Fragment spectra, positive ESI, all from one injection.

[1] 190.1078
57.0708[5.36%] C4H9+
60.0453[2.89%]
67.0551[7.05%] C5H7+
72.0816[2.24%]
84.0814[22.16%] C5H10N+
85.0655[26.95%] C5H9O+
102.0919[24.91%] C5H12NO+
144.1020[100.00%] C7H14NO2+
144.1387[5.50%]
148.0966[16.30%] C6H14NO3+
162.0548[2.11%]
172.0963[2.19%]
190.1077[13.57%] precursor
Best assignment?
Ion formula C8H16NO4+; adduct and structure open. RT 335 s.

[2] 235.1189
70.0659[9.25%] C4H8N+
81.0454[2.43%] C4H5N2+
82.0532[6.83%]
83.0610[3.82%] C4H7N2+
86.0971[3.37%]
93.0452[2.76%] C5H5N2+
95.0612[0.67%] C5H7N2+
110.0717[20.61%] C5H8N3+
162.1028[2.20%] C9H12N3+
166.0616[2.15%] C7H8N3O2+
207.1239[2.75%] C10H15N4O+
217.1084[0.93%] C11H13N4O+
235.1190[100.00%] precursor
What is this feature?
[M+H]+, C11H14N4O2, O=C1NC(Cc2cnc[nH]2)C(=O)N2CCCC12, Cyclo(his-pro) [level 2]. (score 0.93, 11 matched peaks). RT 338 s.

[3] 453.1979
70.0659[26.10%] C4H8N+
84.0450[21.52%] C4H6NO+
116.0709[18.08%] C5H10NO2+
181.0971[4.41%] C9H13N2O2+
209.0921[14.73%] C10H13N2O3+
227.1026[100.00%] C10H15N2O4+
453.1944[7.45%] precursor
Which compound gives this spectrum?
Ion formula C20H29N4O8+; adduct and structure open. RT 338 s.

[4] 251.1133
68.0503[6.85%] C4H6N+
70.0659[10.68%] C4H8N+
79.0352[2.15%]
79.0839[1.67%]
79.1077[2.55%]
81.0453[6.61%] C4H5N2+
83.0612[2.23%]
93.0454[1.69%]
108.0561[4.63%] C5H6N3+
110.0716[13.05%] C5H8N3+
125.0713[6.30%] C6H9N2O+
136.0508[16.22%] C6H6N3O+
150.1029[1.81%]
160.0869[7.31%] C9H10N3+
205.1088[45.19%] C10H13N4O+
233.1035[79.74%] C11H13N4O2+
251.1138[100.00%] precursor
Best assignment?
C11H15N4O3+; most likely C11H14N4O3 as [M+H]+. No structure assigned. RT 340 s.

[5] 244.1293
70.0659[25.63%] C4H8N+
84.0450[29.10%] C4H6NO+
116.0710[31.59%] C5H10NO2+
181.0979[5.33%] C9H13N2O2+
209.0922[7.58%] C10H13N2O3+
227.1028[100.00%] C10H15N2O4+
Best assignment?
Ion formula C10H18N3O4+; adduct and structure open. RT 345 s.
Structure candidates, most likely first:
glutaminylproline, NC(=O)CCC(N)C(=O)N1CCCC1C(=O)O as [M+H]+ (0.18)
PyroGlu-Pro, O=C1CCC(C(=O)N2CCCC2C(=O)O)N1 as [M+NH4]+ (0.09)
something else (0.73)

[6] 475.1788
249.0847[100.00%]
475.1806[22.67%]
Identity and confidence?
No confident match or formula. RT 351 s.

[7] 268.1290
56.0503[2.99%]
70.0659[30.03%] C4H8N+
84.0451[32.45%] C4H6NO+
116.0709[39.06%] C5H10NO2+
181.0973[8.49%] C9H13N2O2+
209.0921[11.40%] C10H13N2O3+
227.1027[100.00%] C10H15N2O4+
Best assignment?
Ion formula C12H18N3O4+; adduct and structure open. Another ion of the same compound would help confirm this. RT 353 s.

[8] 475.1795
70.0659[2.39%]
249.0847[100.00%] C10H14N2NaO4+
475.1807[24.82%] precursor
What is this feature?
Ion formula C20H28N4NaO8+; adduct and structure open. Another ion of the same compound would help confirm this. RT 355 s.

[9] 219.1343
55.0550[6.23%]
60.0453[100.00%] C2H6NO+
72.0815[56.98%] C4H10N+
77.9435[3.92%]
79.0284[5.33%]
79.0336[4.30%]
79.0900[6.27%]
86.0970[78.86%] C5H12N+
94.9384[3.49%]
107.8813[6.22%]
126.9542[3.82%]
132.1021[92.48%] C6H14NO2+
173.1287[95.61%] C8H17N2O2+
201.1230[17.08%] C9H17N2O3+
219.1342[59.33%] precursor
Annotation?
Putatively Serylleucine (C9H18N2O4, [M+H]+): O=C(O)C(CC(C)C)NC(=O)C(N)CO Could also be Ser-Ile (CCC(C)C(NC(=O)C(N)CO)C(=O)O). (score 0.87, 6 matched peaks). RT 355 s.

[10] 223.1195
70.0659[49.76%] C4H8N+
79.0176[2.94%]
79.0867[2.13%]
79.1114[2.75%]
81.0454[39.67%] C4H5N2+
94.8713[2.39%]
94.8966[2.87%]
94.9437[2.42%]
94.9869[2.50%]
95.0479[2.02%]
98.0605[2.31%]
109.0399[31.42%] C5H5N2O+
115.0872[8.94%] C5H11N2O+
178.0976[100.00%] C9H12N3O+
195.1129[9.23%]
205.0965[2.95%]
206.0926[22.30%] C10H12N3O2+
219.0720[3.03%]
223.1200[54.39%] precursor
Best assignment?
Best ion formula, uncertain: C10H15N4O2+. RT 356 s.

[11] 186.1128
70.0659[14.31%] C4H8N+
82.0660[4.35%] C5H8N+
100.0762[23.69%] C5H10NO+
128.0708[100.00%] C6H10NO2+
186.1119[8.47%] precursor
Best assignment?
Ion formula C9H16NO3+; adduct and structure open. RT 359 s.

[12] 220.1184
60.0452[5.35%]
67.0550[2.53%]
69.0709[2.10%]
70.0297[9.06%]
72.0451[2.98%] C3H6NO+
73.0851[2.52%]
77.9463[2.33%]
79.0291[2.29%]
79.0403[2.48%]
85.0658[2.18%]
90.0556[100.00%] C3H8NO2+
95.0501[3.61%]
98.0248[3.97%] C4H4NO2+
103.0761[7.04%] C5H11O2+ (*C(O)C(C)(C)CO)
107.8810[2.48%]
116.0348[11.30%] C4H6NO3+ (*C(=O)NCCC(=O)O)
124.0761[2.87%] C7H10NO+
152.8129[2.53%]
174.1323[3.62%]
184.0970[35.84%] C9H14NO3+
202.1072[45.85%] C9H16NO4+
220.1175[81.49%] precursor
What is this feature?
C9H17NO5, seen as [M+H]+. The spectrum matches pantothenic acid, CC(C)(CO)C(O)C(=O)NCCC(=O)O (MSI level 2). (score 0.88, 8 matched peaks). RT 360 s.

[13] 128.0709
55.0550[10.61%] C4H7+
70.0660[25.90%] C4H8N+
81.9658[2.35%]
82.0658[100.00%] C5H8N+
100.0761[46.46%] C5H10NO+
107.8841[2.28%]
110.0797[2.84%]
128.0709[67.58%] precursor
What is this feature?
Ion formula C6H10NO2+; adduct and structure open. RT 371 s.
Structure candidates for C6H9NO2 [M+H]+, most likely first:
5,6,7,7a-tetrahydro-3H-pyrrolo[1,2-c][1,3]oxazol-1-one, O=C1OCN2CCCC12 (0.21)
something else (0.79)

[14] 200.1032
70.0659[24.40%] C4H8N+
84.0452[19.79%] C4H6NO+
99.0560[4.44%] C4H7N2O+
110.0605[2.28%]
115.0869[2.33%]
127.0869[4.70%] C6H11N2O+
130.0502[4.23%] C5H8NO3+
155.0816[62.40%] C7H11N2O2+
183.0766[100.00%] C8H11N2O3+
Identity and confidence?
Ion formula C8H14N3O3+; adduct and structure open. RT 372 s.
Structure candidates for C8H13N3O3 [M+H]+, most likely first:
3-[(2S,5S)-5-methyl-3,6-dioxopiperazin-2-yl]propanamide, CC1NC(=O)C(CCC(N)=O)NC1=O (0.27)
something else (0.73)

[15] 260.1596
56.0501[4.82%] C3H6N+
69.0706[2.74%]
72.0533[3.38%]
81.9806[3.83%]
81.9857[2.80%]
83.0611[26.15%] C4H7N2+
84.0450[48.24%] C4H6NO+
86.0972[31.67%] C5H12N+
101.0716[8.53%] C4H9N2O+
129.0662[9.86%] C5H9N2O2+
132.1018[16.67%] C6H14NO2+
143.1184[3.33%]
147.0768[9.82%] C5H11N2O3+
179.1071[2.95%]
196.1450[4.26%] C10H18N3O+
197.1285[60.01%] C10H17N2O2+
207.1019[6.49%]
225.1131[11.59%]
242.1498[100.00%] C11H20N3O3+
242.1777[3.77%]
243.1340[54.10%] C11H19N2O4+
260.1591[11.88%] precursor
Annotation?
C11H22N3O4+; most likely C11H21N3O4 as [M+H]+. No structure assigned. RT 381 s.
Structure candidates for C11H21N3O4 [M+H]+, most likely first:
Gln-Ile, CCC(C)C(NC(=O)C(N)CCC(N)=O)C(=O)O (0.10)
Gln-Leu, CC(C)CC(NC(=O)C(N)CCC(N)=O)C(=O)O (0.06)
something else (0.84)

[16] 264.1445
58.9356[2.16%]
69.0708[7.45%] C5H9+
77.9416[2.42%]
82.0219[2.07%]
85.8684[2.07%]
85.8755[2.46%]
86.0972[9.20%] C5H12N+
87.0322[11.40%]
131.0583[2.72%]
182.1177[3.52%]
200.1280[45.90%] C10H18NO3+
200.1490[2.04%]
209.2516[2.33%]
218.1387[27.44%] C10H20NO4+
228.1231[37.92%] C11H18NO4+
228.1465[2.72%]
246.0887[4.24%]
246.1337[100.00%] C11H20NO5+
264.1443[15.86%] precursor
What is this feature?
C11H22NO6+; most likely C11H21NO6 as [M+H]+. No structure assigned. RT 382 s.
Structure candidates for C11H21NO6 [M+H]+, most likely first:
CC(C)CC(NCC(=O)C(O)C(O)CO)C(=O)O (0.19)
CC(C)CC(NCC1(O)OCC(O)C1O)C(=O)O (in silico) (0.11)
CCC(C)C(NCC(=O)C(O)C(O)CO)C(=O)O (0.04)
something else (0.66)

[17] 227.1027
56.0504[6.03%] C3H6N+
70.0659[58.59%] C4H8N+ pyrrolinium (proline/pyrrolidine immonium)
84.0451[74.71%] C4H6NO+ (*C1CCC(=O)N1)
116.0709[100.00%] C5H10NO2+
181.0972[17.77%] C9H13N2O2+
209.0923[13.78%] C10H13N2O3+
227.1028[61.87%] precursor
Best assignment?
Level 2: PyroGlu-Pro | C10H14N2O4 | [M+H]+ | O=C1CCC(C(=O)N2CCCC2C(=O)O)N1. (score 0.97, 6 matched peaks). RT 392 s.

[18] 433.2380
57.0343[1.75%] C3H5O+
58.0660[1.78%] C3H8N+
60.0817[5.22%] C3H10N+
67.0549[2.82%] C5H7+
81.0708[2.97%] C6H9+
84.0815[2.70%] C5H10N+
85.0291[38.96%] C4H5O2+
95.0499[1.16%]
122.0270[2.46%] C3H8NO2S+
123.1170[1.34%]
130.0864[6.59%] C6H12NO2+
144.1021[4.94%] C7H14NO2+
151.1120[4.25%] C10H15O+
169.1229[3.50%] C10H17O2+
253.1434[15.08%] C14H21O4+
298.2003[1.66%]
433.2368[100.00%] precursor
Annotation?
C20H37N2O6S+; most likely C20H36N2O6S as [M+H]+. No structure assigned. RT 394 s.
Structure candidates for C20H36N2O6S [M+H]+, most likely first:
CCCCCC=CC(CC(=O)OC(CC(=O)[O-])C[N+](C)(C)C)SCC(N)C(=O)O (in silico) (0.14)
CCCCCC=CC(CC(=O)OC(CCC(=O)[O-])[N+](C)(C)C)SCC(N)C(=O)O (in silico) (0.03)
something else (0.83)

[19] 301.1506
56.0504[2.02%]
70.0659[59.13%] C4H8N+
79.0968[2.19%]
84.0451[25.39%] C4H6NO+
116.0709[100.00%] C5H10NO2+
141.0661[2.25%]
158.1181[6.42%] C8H16NO2+
169.0621[2.70%]
173.0920[8.83%] C7H13N2O3+
228.1054[3.05%]
266.1131[5.49%] C12H16N3O4+
284.1242[66.89%] C12H18N3O5+
What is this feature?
C12H21N4O5+; most likely C12H17N3O5 as [M+NH4]+. No structure assigned. RT 397 s.
Structure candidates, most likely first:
O=C1CCC(C(=O)NCC(=O)N2CCCC2C(=O)O)N1 as [M+NH4]+ (0.48)
Gln-Gly-Pro, NC(=O)CCC(N)C(=O)NCC(=O)N1CCCC1C(=O)O as [M+H]+ (0.14)
Cyclopetide 2, O=C(O)CCC1N=C(O)C2CCCN2C(=O)CN=C1O as [M+NH4]+ (0.03)
something else (0.35)

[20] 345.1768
66.0917[3.55%]
70.0659[100.00%] C4H8N+
74.0610[14.77%] C3H8NO+
78.9148[5.66%]
84.0453[29.05%] C4H6NO+
85.0294[6.30%] C4H5O2+
86.0350[3.74%]
86.1032[3.92%]
102.0558[13.56%] C4H8NO2+
107.8799[3.56%]
116.0708[66.99%] C5H10NO2+
120.0658[89.84%] C4H10NO3+
131.8844[4.53%]
140.0708[3.56%]
159.0701[4.23%]
181.0973[28.74%] C9H13N2O2+
185.0916[4.58%] C8H13N2O3+
209.0923[39.18%] C10H13N2O3+
210.0368[4.00%]
300.3665[17.94%]
310.1395[19.97%] C14H20N3O5+
328.1504[93.07%] C14H22N3O6+
What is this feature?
C14H25N4O6+; most likely C14H21N3O6 as [M+NH4]+. No structure assigned. RT 400 s.
Structure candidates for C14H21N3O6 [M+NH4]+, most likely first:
CC(O)C(NC(=O)C1CCCN1C(=O)C1CCC(=O)N1)C(=O)O (in silico) (0.07)
CC(O)C(NC(=O)C1CCC(=O)N1)C(=O)N1CCCC1C(=O)O (in silico) (0.05)
something else (0.88)

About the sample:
Organism: Homo sapiens
Mass spectrometer: Thermo Q Exactive HF hybrid Orbitrap
Study design: Global polar stool metabolomics in children at high risk of peanut allergy, comparing those who developed peanut allergy with those who stayed tolerant. Stool was sampled in infancy and again in mid-childhood from the same children.
This injection: time: infancy; material: feces; clinical group: peanut allergic; allergic infant: Allergic infant; chromatography: HILIC; SeQuant ZIC-pHILIC (150 x 2.1 mm,5um)
Project: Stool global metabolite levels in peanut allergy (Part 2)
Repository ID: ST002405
